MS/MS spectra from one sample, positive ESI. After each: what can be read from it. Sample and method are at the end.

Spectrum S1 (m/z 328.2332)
**Strong [above 20% of base peak]** 89.060 [C4H9O2+] 133.086 [C6H13O3+] 177.112 [C8H17O4+]
**Weak [below 20%]** 87.044 [C4H7O2+] 147.102 235.154 [C11H23O5+ (C3H11NO2 lost)] 247.097 265.107 275.128 293.102 293.138 311.113 311.150 311.206 [C14H31O7+ (NH3 lost)]
Ion C14H34NO7+, likely [M+NH4]+ of C14H30O7; structure open. Class: Organooxygen compounds. Confidence 0.96. RT = 3.9 min.
Structure candidates for C14H30O7 [M+NH4]+, most likely first: 0.10 OCCCOCCOCCOCCOCCOCCCO; 0.05 OCCCOCCCOCCOCCOCCOCCO (in silico); 0.04 CC(O)COC(C)COCCOCCOCCOCCO (in silico); 0.81 not listed

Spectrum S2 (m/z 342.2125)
**Strong [above 20% of base peak]** 87.044 [C4H7O2+] 103.039 [C4H7O3+]
**Weak [below 20%]** 89.060 [C4H9O2+] 117.055 [C5H9O3+] 129.055 [C6H9O3+] 133.086 [C6H13O3+] 147.065 [C6H11O4+] 163.097 [C7H15O4+] 191.091 261.112 279.123 307.118 325.129 325.185 [C14H29O8+ (NH3 lost)]
Ion C14H32NO8+, likely [M+NH4]+ of C14H28O8; structure open. Confidence 0.96. RT = 3.9 min

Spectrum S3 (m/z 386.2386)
**Strong [above 20% of base peak]** 89.060 [C4H9O2+] 113.060 [C6H9O2+]
**Weak [below 20%]** 87.044 [C4H7O2+] 131.070 [C6H11O3+] 133.086 [C6H13O3+] 287.128 305.103 305.139 323.113 333.134 351.108 351.145 369.156 386.233
Ion C16H36NO9+, likely [M+NH4]+ of C16H32O9; structure open. Confidence 0.96. RT = 3.9 min

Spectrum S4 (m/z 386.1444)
**Strong [above 20% of base peak]** 113.060 [C6H9O2+]
**Weak [below 20%]** 87.044 [C4H7O2+] 89.060 [C4H9O2+] 129.055 [C6H9O3+] 133.086 [C6H13O3+] 287.128 305.103 [C16H17O6+ (CH7NO3 lost)] 305.139 323.113 [C16H19O7+ (CH5NO2 lost)] 333.134 351.108 [C17H19O8+ (H2O + NH3 lost)] 351.145 369.118 [C17H21O9+ (NH3 lost)] 369.156
Ion C17H24NO9+, likely [M+NH4]+ of C17H20O9; structure open. Confidence 0.96. RT = 3.9 min

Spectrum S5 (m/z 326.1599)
**Strong [above 20% of base peak]** 87.044 [C4H7O2+] 89.060 [C4H9O2+] 103.039 [C4H7O3+] 175.112 [C12H15O+] 203.107 [C13H15O2+] 280.154 [C15H22NO4+ (CH2O2 lost)] 291.123 [C16H19O5+ (H2O + NH3 lost)] 308.113 308.150 [C16H22NO5+ (H2O lost)] 309.136 326.160 [C16H24NO6+ (precursor)]
**Weak [below 20%]** 80.050 [C5H6N+] 117.055 [C5H9O3+] 207.138 [C13H19O2+]
Ion formula C16H24NO6+; adduct and structure open. Class: Carboxylic acids and derivatives. Confidence 1.00. RT = 4.0 min

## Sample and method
Source given for the study: Ocean Environmental Samples
Instrument: Q Exactive
Method: Q Exactive
Study: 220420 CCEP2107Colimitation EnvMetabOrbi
